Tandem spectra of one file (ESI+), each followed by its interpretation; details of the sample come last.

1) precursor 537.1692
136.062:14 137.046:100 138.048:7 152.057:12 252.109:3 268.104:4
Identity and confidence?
The ion is C20H25N8O10+. It comes off at 1.2 min.
Peak formulas, by exact mass: 136.062 C5H6N5+; 137.046 C5H5N4O+; 152.057 C5H6N5O+
Ranked candidates for C10H12N4O5 [2M+H]+: Inosine, O=c1nc[nH]c2c1ncn2C1OC(CO)C(O)C1O, p=0.30; Allopurinol riboside, OCC1OC(n2ncc3c(O)ncnc32)C(O)C1O, p=0.05; none of these, p=0.65

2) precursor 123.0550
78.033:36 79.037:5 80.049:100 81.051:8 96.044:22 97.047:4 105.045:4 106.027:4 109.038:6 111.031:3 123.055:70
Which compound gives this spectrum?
Nicotinamide, NC(=O)c1cccnc1; C6H6N2O, [M+H]+. No standard was run. It comes off at 0.9 min.
Peak formulas, by exact mass: 78.033 C5H4N+ (CH3NO lost); 80.049 C5H6N+ (HNCO lost); 96.044 C5H6NO+ (HCN lost); 105.045 C6H5N2+ (H2O lost); 123.055 C6H7N2O+ precursor
Ranked candidates for C6H6N2O [M+H]+: Nicotinamide, NC(=O)c1cccnc1, p=0.91; none of these, p=0.09

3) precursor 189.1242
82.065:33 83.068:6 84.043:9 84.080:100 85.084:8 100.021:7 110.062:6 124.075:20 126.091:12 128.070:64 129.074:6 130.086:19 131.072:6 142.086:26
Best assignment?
The ion is C8H17N2O3+. It comes off at 0.8 min.
Peak formulas, by exact mass: 82.065 C5H8N+; 84.043 C4H6NO+; 84.080 C5H10N+; 124.075 C7H10NO+ (CH7NO2 lost); 126.091 C7H12NO+ (CH5NO2 lost); 128.070 C6H10NO2+ (C2H7NO lost); 130.086 C6H12NO2+ (C2H5NO lost); 142.086 C7H12NO2+ (CH5NO lost)
Ranked candidates for C8H16N2O3 [M+H]+: 2-amino-6-(2-oxoethylamino)hexanoic acid, NC(CCCCNCC=O)C(=O)O, p=0.44; N-alpha-acetyllysine, CC(=O)NC(CCCCN)C(=O)O, p=0.09; 6-amino-2-(2-oxoethylamino)hexanoic acid, NCCCCC(NCC=O)C(=O)O, p=0.05; none of these, p=0.42

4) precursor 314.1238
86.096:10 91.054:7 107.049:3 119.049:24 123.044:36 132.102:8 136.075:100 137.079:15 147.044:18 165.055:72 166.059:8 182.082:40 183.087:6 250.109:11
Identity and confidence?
Ion C14H20NO7+, likely [M+H]+ of C14H19NO7; structure open. Class: Carboxylic acids and derivatives. It comes off at 1.0 min.
Peak formulas, by exact mass: 86.096 C5H12N+; 91.054 C7H7+; 119.049 C8H7O+; 123.044 C7H7O2+; 132.102 C6H14NO2+; 136.075 C8H10NO+; 147.044 C9H7O2+; 165.055 C9H9O3+; 182.082 C9H12NO3+
Ranked candidates for C14H19NO7 [M+H]+: O=C(O)C(Cc1ccc(O)cc1)NC1OC(CO)C(O)C1O (in silico), p=0.07; O=C(O)C(Cc1ccc(O)cc1)NC1OCC(O)C(O)C1O (in silico), p=0.05; O=C(O)C(Cc1ccc(O)cc1)NCC1(O)OCC(O)C1O (in silico), p=0.03; none of these, p=0.85

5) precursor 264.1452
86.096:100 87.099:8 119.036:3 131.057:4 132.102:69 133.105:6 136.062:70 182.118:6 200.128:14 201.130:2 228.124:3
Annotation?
Ion C11H22NO6+, likely [M+H]+ of C11H21NO6; structure open. Class: Carboxylic acids and derivatives. It comes off at 1.1 min.
Peak formulas, by exact mass: 86.096 C5H12N+; 132.102 C6H14NO2+; 182.118 C10H16NO2+ (CH6O4 lost); 200.128 C10H18NO3+ (CH2O2 + H2O lost)
Ranked candidates for C11H21NO6 [M+H]+: CC(C)CC(NCC(=O)C(O)C(O)CO)C(=O)O, p=0.08; CC(C)CC(NC1OC(CO)C(O)C1O)C(=O)O (in silico), p=0.03; CC(C)CC(NC(=O)CC(O)C(O)CO)C(=O)O (in silico), p=0.03; none of these, p=0.86

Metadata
Organism: Kyphosus hawaiiensis
Acquired on: maXis
Study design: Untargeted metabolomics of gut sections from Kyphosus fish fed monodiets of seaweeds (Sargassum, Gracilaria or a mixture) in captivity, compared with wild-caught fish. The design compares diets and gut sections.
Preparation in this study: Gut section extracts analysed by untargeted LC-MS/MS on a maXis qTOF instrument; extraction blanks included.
Run details: material: gut (foregut or midgut); treatment: wild diet; setting: wild-caught
Data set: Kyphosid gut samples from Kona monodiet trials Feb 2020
